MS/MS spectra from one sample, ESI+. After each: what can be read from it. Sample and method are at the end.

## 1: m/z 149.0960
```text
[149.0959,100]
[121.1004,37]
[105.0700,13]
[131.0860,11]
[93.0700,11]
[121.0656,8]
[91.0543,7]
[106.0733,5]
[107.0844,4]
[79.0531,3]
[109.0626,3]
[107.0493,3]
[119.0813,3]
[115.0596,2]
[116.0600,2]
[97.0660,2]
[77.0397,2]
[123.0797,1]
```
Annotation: Assigned ions: 131.0860 C10H11+, 121.1004 C9H13+, 105.0700 C8H9+. The ion is C10H13O+. Estimated probability 1.00. It comes off at 184 s.

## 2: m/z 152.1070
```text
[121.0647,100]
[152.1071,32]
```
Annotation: The ion is C9H14NO+. Estimated probability 1.00. It comes off at 33 s.

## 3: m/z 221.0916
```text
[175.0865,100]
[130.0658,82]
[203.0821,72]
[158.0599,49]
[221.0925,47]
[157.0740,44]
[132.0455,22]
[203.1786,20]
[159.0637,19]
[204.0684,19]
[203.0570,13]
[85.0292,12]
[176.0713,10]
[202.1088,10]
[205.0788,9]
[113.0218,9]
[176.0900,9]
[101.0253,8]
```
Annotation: Likely formula C11H12N2O3 ([M+H]+, ion C11H13N2O3+). Estimated probability 0.90. It comes off at 34 s.
Candidates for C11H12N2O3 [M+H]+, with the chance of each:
- Oxindolylalanine, NC(CC1C(=O)Nc2ccccc21)C(=O)O (0.38)
- 2-amino-3-(3-hydroxyindol-3-yl)propanoic acid, NC(CC1(O)C=Nc2ccccc21)C(=O)O (0.06)
- O=CC1CC2(O)c3ccccc3NC2(O)N1 (0.04)
- something else (0.52)

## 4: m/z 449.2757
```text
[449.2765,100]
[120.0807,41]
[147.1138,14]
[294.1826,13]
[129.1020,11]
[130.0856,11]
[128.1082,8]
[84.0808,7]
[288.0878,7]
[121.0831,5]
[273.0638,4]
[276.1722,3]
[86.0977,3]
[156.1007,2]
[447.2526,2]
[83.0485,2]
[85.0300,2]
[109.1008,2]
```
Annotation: Likely formula C23H36N4O5 ([M+H]+, ion C23H37N4O5+). Likely class: Polypeptides. Estimated probability 0.97. It comes off at 152 s.
Candidates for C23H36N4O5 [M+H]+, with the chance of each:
- CCC(C)C(NC(C)=O)C(=O)NC(Cc1ccccc1)C(=O)NC(CCCCN)C(=O)O (in silico) (0.12)
- CC(=O)NC(CC(C)C)C(=O)NC(Cc1ccccc1)C(=O)NC(CCCCN)C(=O)O (in silico) (0.08)
- something else (0.80)

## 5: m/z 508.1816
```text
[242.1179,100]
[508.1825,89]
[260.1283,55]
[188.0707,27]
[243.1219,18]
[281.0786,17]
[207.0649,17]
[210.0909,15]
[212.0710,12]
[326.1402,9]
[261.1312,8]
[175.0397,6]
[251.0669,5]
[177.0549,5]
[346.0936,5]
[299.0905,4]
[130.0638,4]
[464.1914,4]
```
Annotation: Likely formula C24H29NO11 ([M+H]+, ion C24H30NO11+). Likely class: Quinolines and derivatives. Estimated probability 0.90. It comes off at 126 s.

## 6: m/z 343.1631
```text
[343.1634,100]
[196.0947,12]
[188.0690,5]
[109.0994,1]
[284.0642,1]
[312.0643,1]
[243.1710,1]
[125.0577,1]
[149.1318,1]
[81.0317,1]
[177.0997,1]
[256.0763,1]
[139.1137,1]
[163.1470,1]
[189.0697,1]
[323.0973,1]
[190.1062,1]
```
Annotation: Assigned ions: 196.0947 C8H15NNaO3+, 188.0690 C9H11NNaO2+, 125.0577 C5H10NaO2+. Likely formula C17H24N2O4 ([M+Na]+, ion C17H24N2NaO4+). Likely class: Carboxylic acids and derivatives. Estimated probability 0.97. It comes off at 203 s.
Candidates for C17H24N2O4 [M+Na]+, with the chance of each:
- CC(=O)NC(CC(C)C)C(=O)NC(Cc1ccccc1)C(=O)O (0.13)
- CC(NC(=O)C(C)(C)C)C(=O)NC(Cc1ccccc1)C(=O)O (0.04)
- something else (0.83)

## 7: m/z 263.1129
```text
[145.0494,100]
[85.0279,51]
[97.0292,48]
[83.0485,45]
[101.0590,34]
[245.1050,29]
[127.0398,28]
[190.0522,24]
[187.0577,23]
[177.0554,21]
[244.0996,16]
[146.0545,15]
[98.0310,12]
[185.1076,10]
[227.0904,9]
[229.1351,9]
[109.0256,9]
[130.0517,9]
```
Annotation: Assigned ions: 145.0494 C6H9O4+, 97.0292 C5H5O2+, 85.0279 C4H5O2+, 83.0485 C5H7O+. The ion is C11H19O7+. Estimated probability 0.93. It comes off at 100 s.
Candidates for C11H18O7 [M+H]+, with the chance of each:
- C=C1CC(OC2OC(CO)C(O)C(O)C2O)CO1 (0.15)
- something else (0.85)

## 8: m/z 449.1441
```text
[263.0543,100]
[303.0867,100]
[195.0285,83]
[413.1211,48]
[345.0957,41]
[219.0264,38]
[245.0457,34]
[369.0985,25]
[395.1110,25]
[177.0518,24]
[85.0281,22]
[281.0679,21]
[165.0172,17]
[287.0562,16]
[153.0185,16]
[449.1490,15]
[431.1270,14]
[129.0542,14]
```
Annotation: Fragment formulas: 303.0867 C16H15O6+, 263.0543 C13H11O6+. Likely formula C22H24O10 ([M+H]+, ion C22H25O10+). Likely class: Flavonoids. Estimated probability 0.95. It comes off at 162 s.

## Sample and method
Sample origin: Citrus sinensis
MS platform: maXis 4G
Preparation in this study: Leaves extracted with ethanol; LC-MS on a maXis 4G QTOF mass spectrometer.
Method: maXis 4G LC-MS
Extract: ethanol
Material: leaf
Dataset: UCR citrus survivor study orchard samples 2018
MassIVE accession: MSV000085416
